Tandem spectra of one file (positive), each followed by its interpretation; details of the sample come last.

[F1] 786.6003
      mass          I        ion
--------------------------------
    60.081         47  C3H10N+
    71.073         29
    86.097        228  C5H12N+
    98.984         28
   104.107         17
   125.000        173 C2H6O4P+
   184.073       1000 C5H15NO4P+
   184.104         20
   185.076         34
Level 3: PC 36:2 | C44H84NO8P | [M+H]+. RT = 389 s Energy setting: 40.

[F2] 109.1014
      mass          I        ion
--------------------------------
    53.039         14
    55.055         76 C4H7+ (loss of C4H6)
    65.039         30
    67.055       1000 C5H7+ (loss of C3H6)
    68.058         50
    69.070         54 C5H9+ (loss of C3H4)
    77.999         27
    79.054         67 C6H7+ (loss of C2H6)
    81.070        300 C6H9+ (loss of C2H4)
    82.074         16
    87.004         19
   107.086         34
   109.101        745 precursor
The ion is C8H13+. Possibly formed in the source. RT = 391 s Energy setting: 40.

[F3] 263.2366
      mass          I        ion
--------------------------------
    55.055         87    C4H7+
    57.070         60    C4H9+
    67.055        536    C5H7+
    69.070         87    C5H9+
    79.055        125    C6H7+
    81.070        640    C6H9+
    83.086         66   C6H11+
    91.055         67    C7H7+
    93.070        134    C7H9+
    95.086        573   C7H11+
   105.070         65    C8H9+
   107.086         86   C8H11+
   109.101        318   C8H13+
   119.086         51   C9H11+
   121.101         88   C9H13+
   123.117        151   C9H15+
   133.101         72  C10H13+
   135.117         56  C10H15+
   137.132         72  C10H17+
   147.117         52  C11H15+
   149.132         54  C11H17+
   151.147         42  C11H19+
   161.132         52  C12H17+
   163.148         56  C12H19+
   175.147         38
   245.226        173 C18H29+ (loss of H2O)
   246.229         33
   263.236       1000 precursor
The ion is C18H31O+. Class: Fatty Acyls. RT = 392 s Energy setting: 40.

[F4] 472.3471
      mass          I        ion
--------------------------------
    57.034         43   C3H5O+
    59.050        335   C3H7O+
    71.085         21
    85.028         15
    85.065         22
    87.045         92  C4H7O2+
    89.060       1000  C4H9O2+
    90.063         25
   101.060         18
   103.076         46 C5H11O2+
   117.091         39
   121.841         16
   129.090         25
   147.101        550 C7H15O3+
   148.106         31
   153.054         33
   175.131         18
   205.143        282 C10H21O4+
   206.146         25
   213.075         27
   216.902         23
   263.187         75
   303.053         21
   321.220         21
   455.322         60 C22H47O9+ (loss of NH3)
Ion C22H50NO9+, likely [M+NH4]+ of C22H46O9; structure open. Class: Organooxygen compounds. RT = 392 s Energy setting: 40.

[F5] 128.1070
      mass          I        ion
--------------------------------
    55.018         95 C3H3O+ (loss of C4H11N)
    55.055        447 C4H7+ (loss of C3H7NO)
    57.070         39
    58.066         60 C3H8N+ (loss of C4H6O)
    60.045         68 C2H6NO+ (loss of C5H8)
    67.055         36
    69.070       1000 C5H9+ (loss of C2H5NO)
    70.066         39
    70.074         75
    72.045         42 C3H6NO+ (loss of C4H8)
    72.081         23
    83.086        753 C6H11+ (loss of CH3NO)
    85.084         26
    85.101         69 C6H13+ (loss of HNCO)
    86.060         42 C4H8NO+ (loss of C3H6)
    86.097        286 C5H12N+ (loss of C2H2O)
   111.080        234 C7H11O+ (loss of NH3)
   112.099        111
   128.108        889 precursor
The ion is C7H14NO+. RT = 389 s Energy setting: 40.

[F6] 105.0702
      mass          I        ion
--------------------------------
    53.039         34 C4H5+ (loss of C4H4)
    65.039        110 C5H5+ (loss of C3H4)
    70.065         25
    77.039         62 C6H5+ (loss of C2H4)
    79.055        298 C6H7+ (loss of C2H2)
    88.076         38
    95.049         97
   103.054        169
   105.070       1000 precursor
The ion is C8H9+. RT = 392 s Energy setting: 40.

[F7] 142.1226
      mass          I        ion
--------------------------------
    55.018         26
    55.055        414 C4H7+ (loss of C4H9NO)
    56.058         22
    56.943         26
    57.070         83 C4H9+ (loss of C4H7NO)
    58.066        861 C3H8N+ (loss of C5H8O)
    58.928         17
    59.069         30
    60.045        246 C2H6NO+ (loss of C6H10)
    69.034         49 C4H5O+ (loss of C4H11N)
    69.070         47 C5H9+ (loss of C3H7NO)
    83.086        521 C6H11+ (loss of C2H5NO)
    84.090         30
    86.060         59 C4H8NO+ (loss of C4H8)
    97.101        256 C7H13+ (loss of CH3NO)
   100.076        343 C5H10NO+ (loss of C3H6)
   100.112        146 C6H14N+ (loss of C2H2O)
   107.086         32
   113.963         38
   118.968         21
   125.096        159 C8H13O+ (loss of NH3)
   142.123       1000 precursor
The ion is C8H16NO+. RT = 390 s Energy setting: 40.

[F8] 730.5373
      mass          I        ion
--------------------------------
    60.081         45  C3H10N+
    71.073         26
    86.097        212  C5H12N+
    98.984         25
   104.107         12
   125.000        166 C2H6O4P+
   184.073       1000 C5H15NO4P+
   185.076         36
Fragments are those of a phosphatidylcholine. Mass fits PC 32:2, C40H76NO8P, as [M+H]+. RT = 390 s Energy setting: 40.

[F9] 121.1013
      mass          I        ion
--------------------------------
    53.039         34
    55.055         94 C4H7+ (loss of C5H6)
    65.039         30
    67.055        267 C5H7+ (loss of C4H6)
    77.039         70 C6H5+ (loss of C3H8)
    79.055        638 C6H7+ (loss of C3H6)
    80.058         35
    91.055        170 C7H7+ (loss of C2H6)
    93.070       1000 C7H9+ (loss of C2H4)
    94.073         71
    95.050         93
   103.055         36
   105.070        164 C8H9+ (loss of CH4)
   107.073         43
   121.101        625 precursor
The ion is C9H13+. RT = 391 s Energy setting: 40.

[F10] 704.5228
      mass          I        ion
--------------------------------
    60.081         47  C3H10N+
    71.073         27
    86.097        218  C5H12N+
    98.984         25
   104.107         15
   125.000        164 C2H6O4P+
   184.073       1000 C5H15NO4P+
   185.077         40
   704.517         11 precursor
PC 30:1, C38H74NO8P, [M+H]+; phosphatidylcholine by its class-specific fragments. Only the total of carbons and double bonds is known. RT = 391 s Energy setting: 40.

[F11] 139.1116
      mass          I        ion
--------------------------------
    55.018         98 C3H3O+ (loss of C6H12)
    55.055        251 C4H7+ (loss of C5H8O)
    57.034         54 C3H5O+ (loss of C6H10)
    67.054        214 C5H7+ (loss of C4H8O)
    69.034        151 C4H5O+ (loss of C5H10)
    69.070        455 C5H9+ (loss of C4H6O)
    70.074         35
    79.046         37
    79.054        235 C6H7+ (loss of C3H8O)
    81.070        305 C6H9+ (loss of C3H6O)
    83.050        277 C5H7O+ (loss of C4H8)
    93.070        382 C7H9+ (loss of C2H6O)
    95.086        416 C7H11+ (loss of C2H4O)
    97.065        292 C6H9O+ (loss of C3H6)
    97.103         38
   116.972         68
   121.027         42
   121.101        347 C9H13+ (loss of H2O)
   123.081         35 C8H11O+ (loss of CH4)
   139.111       1000 precursor
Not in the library, but it fragments like Perillaldehyde (C=C(C)C1CC=C(C=O)CC1) offset by -12.0000 = -C. Ion C9H15O+, neutral C9H14O. The formula is firmer than the structure. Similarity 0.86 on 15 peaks. RT = 392 s Energy setting: 40.

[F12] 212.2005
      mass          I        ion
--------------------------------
    55.055        385    C4H7+
    57.070        229    C4H9+
    67.055         85    C5H7+
    69.070        520    C5H9+
    71.086         97   C5H11+
    79.054         67    C6H7+
    81.070        201    C6H9+
    83.086        324   C6H11+
    86.060         60  C4H8NO+
    93.070         80    C7H9+
    95.086        221   C7H11+
    97.065        118   C6H9O+
    97.102        332   C7H13+
   100.076        139 C5H10NO+
   107.086        106   C8H11+
   109.101         87   C8H13+
   111.081         94  C7H11O+
   111.117        109   C8H15+
   114.092         95 C6H12NO+ (loss of C7H14)
   121.101        145
   125.096         89 C8H13O+ (loss of C5H13N)
   128.107         84 C7H14NO+ (loss of C6H12)
   135.117         88 C10H15+ (loss of C3H11NO)
   139.111         58 C9H15O+ (loss of C4H11N)
   142.122         55 C8H16NO+ (loss of C5H10)
   177.163        452 C13H21+ (loss of H2O + NH3)
   195.174        301 C13H23O+ (loss of NH3)
   212.200       1000 precursor
The ion is C13H26NO+. RT = 389 s Energy setting: 40.

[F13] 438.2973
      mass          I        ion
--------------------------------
    55.055        100
    56.050         56
    57.070         63
    58.066         52
    67.055         43
    69.070         76
    70.065         39
    71.086         28
    74.061         20
    81.070         26    C6H9+
    83.086         53   C6H11+
    84.081        242  C5H10N+
    95.085         31   C7H11+
    97.101         21   C7H13+
    98.097         24  C6H12N+
    98.984         42   H4O4P+
   109.101         13
   125.097         14
   155.011         49 C3H8O5P+
   266.284       1000 C18H36N+
   267.287        160
   284.294        482 C18H38NO+
   285.296         76
   364.261         54 C18H39NO4P+ (loss of C3H6O2)
   420.287        309 C21H43NO5P+ (loss of H2O)
   420.416         14
   421.289         54
   438.298        481 precursor
C21H44NO6P, [M+H]+: LPE O-16:1 or an isomer (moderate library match). Double-bond position and branching are not determined. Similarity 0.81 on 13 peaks. RT = 391 s Energy setting: 40.

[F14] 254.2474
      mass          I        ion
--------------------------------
    55.055        232    C4H7+
    57.070        213    C4H9+
    67.055         70    C5H7+
    69.070        379    C5H9+
    71.086         96   C5H11+
    79.055         39    C6H7+
    81.070        129    C6H9+
    83.086        317   C6H11+
    86.060         52  C4H8NO+
    93.070         77    C7H9+
    95.086        103   C7H11+
    97.065         73   C6H9O+
    97.101        205   C7H13+
   100.076         87 C5H10NO+
   107.086         73   C8H11+
   109.101         62   C8H13+
   111.081         67  C7H11O+
   111.117         60   C8H15+
   114.091         83 C6H12NO+
   121.101         88   C9H13+
   123.117         46   C9H15+
   128.107         44 C7H14NO+
   135.116         96  C10H15+
   149.132         80
   163.148         43
   219.210        218 C16H27+ (loss of H2O + NH3)
   237.221        206 C16H29O+ (loss of NH3)
   254.247       1000 precursor
The ion is C16H32NO+. Class: Fatty Acyls. RT = 390 s Energy setting: 40.

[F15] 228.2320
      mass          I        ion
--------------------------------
    55.055         19    C4H7+
    57.071         84    C4H9+
    67.055         10    C5H7+
    69.070         25    C5H9+
    70.066          5   C4H8N+
    71.050          7   C4H7O+
    71.086         21   C5H11+
    74.060         34  C3H8NO+
    80.104          6
    81.070         14    C6H9+
    83.085         11   C6H11+
    88.076        127 C4H10NO+
    95.086         21   C7H11+
    97.101         11   C7H13+
   102.092         67 C5H12NO+
   107.085          5   C8H11+
   109.101         10   C8H13+
   116.107         18 C6H14NO+
   144.138          5 C8H18NO+ (loss of C6H12)
   153.075          6
   175.147          7
   214.778          7
   222.832          5
   225.207          5
   228.232       1000 precursor
[M+H]+ of C14H29NO: Tetradecanamide, CCCCCCCCCCCCCC(N)=O, or an isomer much like it. Class: Fatty Acyls. RT = 390 s Energy setting: 40.
Chance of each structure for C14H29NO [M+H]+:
  0.91 Tetradecanamide, CCCCCCCCCCCCCC(N)=O
  0.09 not listed

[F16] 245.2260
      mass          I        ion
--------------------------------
    55.055         49    C4H7+
    57.070         33    C4H9+
    67.055        132    C5H7+
    69.070         74    C5H9+
    79.055        106    C6H7+
    81.070        165    C6H9+
    83.086         24   C6H11+
    91.054        144    C7H7+
    93.070        157    C7H9+
    95.086        160   C7H11+
   105.070        135    C8H9+
   107.086         99   C8H11+
   109.101         62   C8H13+
   119.085        141   C9H11+
   121.101        125   C9H13+
   123.117         30   C9H15+
   133.101        194  C10H13+
   135.117         74  C10H15+
   137.132         19  C10H17+
   147.117        154 C11H15+ (loss of C7H14)
   149.132         72 C11H17+ (loss of C7H12)
   161.132        149 C12H17+ (loss of C6H12)
   163.148         83 C12H19+ (loss of C6H10)
   175.148        110 C13H19+ (loss of C5H10)
   177.164         19 C13H21+ (loss of C5H8)
   189.163         60 C14H21+ (loss of C4H8)
   203.179         27 C15H23+ (loss of C3H6)
   245.226       1000 precursor
The ion is C18H29+. RT = 390 s Energy setting: 40.

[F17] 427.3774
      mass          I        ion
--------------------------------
    55.055         49    C4H7+
    57.070        210    C4H9+
    67.055         29
    69.070        139    C5H9+
    71.086        214   C5H11+
    79.055         40    C6H7+
    81.070        102    C6H9+
    83.050         30
    85.029        122  C4H5O2+
    93.070         83    C7H9+
    95.086         45   C7H11+
    97.065         49   C6H9O+
    97.101         77   C7H13+
   107.085         19
   111.117         29
   121.101        190   C9H13+
   139.112        262  C9H15O+
   140.115         16
   149.097         23
   163.072         19
   177.089         25
   179.103         21
   185.117        265 C10H17O3+
   186.120         17
   203.127       1000 C10H19O4+
   204.131         80
   237.144         24
   315.253         21
Ion C26H51O4+, likely [M+H]+ of C26H50O4; structure open. Class: Fatty Acyls. RT = 392 s Energy setting: 40.
Chance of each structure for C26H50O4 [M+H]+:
  0.11 bis (2ethylhexyl) sebacate, CCCCC(CC)COC(=O)CCCCCCCCC(=O)OCC(CC)CCCC
  0.08 Dioctyl sebacate, CCCCCCCCOC(=O)CCCCCCCCC(=O)OCCCCCCCC
  0.81 not listed

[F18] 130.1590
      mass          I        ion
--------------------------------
    57.071         10
    74.097         10
    84.044         39
    84.081         29
    86.097         32
    88.112        900 C5H14N+ (loss of C3H6)
    89.116         50
    91.054         83
   103.054         13
   130.159       1000 precursor
The ion is C8H20N+. RT = 390 s Energy setting: 40.

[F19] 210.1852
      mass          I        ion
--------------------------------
    55.055        311    C4H7+
    67.055        292    C5H7+
    69.070        270    C5H9+
    79.054         62    C6H7+
    81.070        416    C6H9+
    83.086        239   C6H11+
    88.112        130  C5H14N+
    93.070        148    C7H9+
    95.086        712   C7H11+
    97.065         69   C6H9O+
    97.101        123   C7H13+
   100.076        101 C5H10NO+
   105.070         80    C8H9+
   107.086        105   C8H11+
   109.101        425   C8H13+
   111.081        104 C7H11O+ (loss of C6H13N)
   114.091        180 C6H12NO+ (loss of C7H12)
   119.085        145
   128.107         99 C7H14NO+ (loss of C6H10)
   133.101        143 C10H13+ (loss of C3H11NO)
   147.116         98
   149.132         74 C11H17+ (loss of C2H7NO)
   151.148        100 C11H19+ (loss of C2H5NO)
   175.148        797 C13H19+ (loss of H2O + NH3)
   176.151         74
   193.158        680 C13H21O+ (loss of NH3)
   194.161         89
   210.185       1000 precursor
The ion is C13H24NO+. RT = 390 s Energy setting: 40.

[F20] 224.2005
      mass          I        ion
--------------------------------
    55.055        311    C4H7+
    67.055        253    C5H7+
    69.070        291    C5H9+
    79.054         77    C6H7+
    81.070        326    C6H9+
    83.086        315   C6H11+
    88.112         75  C5H14N+
    93.070         99    C7H9+
    95.086        421   C7H11+
    97.101        162   C7H13+
   100.075         77 C5H10NO+
   100.113         98  C6H14N+
   102.128        412  C6H16N+
   107.086        128   C8H11+
   109.101        376   C8H13+
   111.081         83  C7H11O+
   114.092         90 C6H12NO+
   119.085         75   C9H11+
   121.102         82   C9H13+
   123.117        165   C9H15+
   128.107         89 C7H14NO+ (loss of C7H12)
   133.101        162
   147.116         94
   165.090         83
   165.162         92
   189.164        561 C14H21+ (loss of H2O + NH3)
   207.174        396 C14H23O+ (loss of NH3)
   224.200       1000 precursor
The ion is C14H26NO+. RT = 390 s Energy setting: 40.

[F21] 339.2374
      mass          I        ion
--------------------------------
    55.055        388    C4H7+
    57.034        144   C3H5O+
    57.071        214    C4H9+
    59.050        297   C3H7O+
    67.055        195    C5H7+
    69.070        481    C5H9+
    71.086         94   C5H11+
    79.054        108    C6H7+
    81.070        232    C6H9+
    83.086        256   C6H11+
    87.044         80  C4H7O2+
    89.060       1000  C4H9O2+
    93.070        117    C7H9+
    95.086        196   C7H11+
    96.081         99
    97.102        121   C7H13+
   109.102         85   C8H13+
   111.117         73   C8H15+
   114.091        122
   121.101         79   C9H13+
   135.117         69  C10H15+
   147.101        315 C7H15O3+
   177.088        183
   205.145         74
   209.163        127
   212.229         80
   227.176         63
   322.246        186
Ion C16H35O7+, likely [M+H]+ of C16H34O7; structure open. Class: Organooxygen compounds. RT = 390 s Energy setting: 40.
Chance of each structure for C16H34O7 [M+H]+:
  0.09 CC(O)COC(C)COC(C)COC(C)COCCOCCO
  0.03 CC(CO)OCC(C)OCC(C)OCC(C)OCCOCCO (in silico)
  0.88 not listed

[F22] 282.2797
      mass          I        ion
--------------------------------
    55.055        649    C4H7+
    57.070        739    C4H9+
    67.055        241    C5H7+
    69.070       1000    C5H9+
    70.074        307
    71.086        314   C5H11+
    81.070        349    C6H9+
    83.086        650   C6H11+
    84.089        249
    85.102        152   C6H13+
    93.070        203    C7H9+
    95.086        345   C7H11+
    96.089        182
    97.065        173   C6H9O+
    97.101        490   C7H13+
    98.105        246
   100.076        210 C5H10NO+
   107.086        155   C8H11+
   109.102        162   C8H13+
   111.117        191   C8H15+
   114.091        190 C6H12NO+
   121.101        163   C9H13+
   135.118        184
   136.120        181
   177.088        174
   248.245        679
   266.255        719
   282.278        417 precursor
The ion is C18H36NO+. Possibly formed in the source. RT = 390 s Energy setting: 40.

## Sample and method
Source: Homo sapiens
Mass spectrometer: Thermo Q Exactive HF-X Orbitrap
This injection: strain: SNU-668 Erastin-resistant; method: positive ion mode; genotype: ESRP1 knockdown (shRNA); material: gastric cancer cells; sample source: siESRP1_6; treatment: Knockout
Study: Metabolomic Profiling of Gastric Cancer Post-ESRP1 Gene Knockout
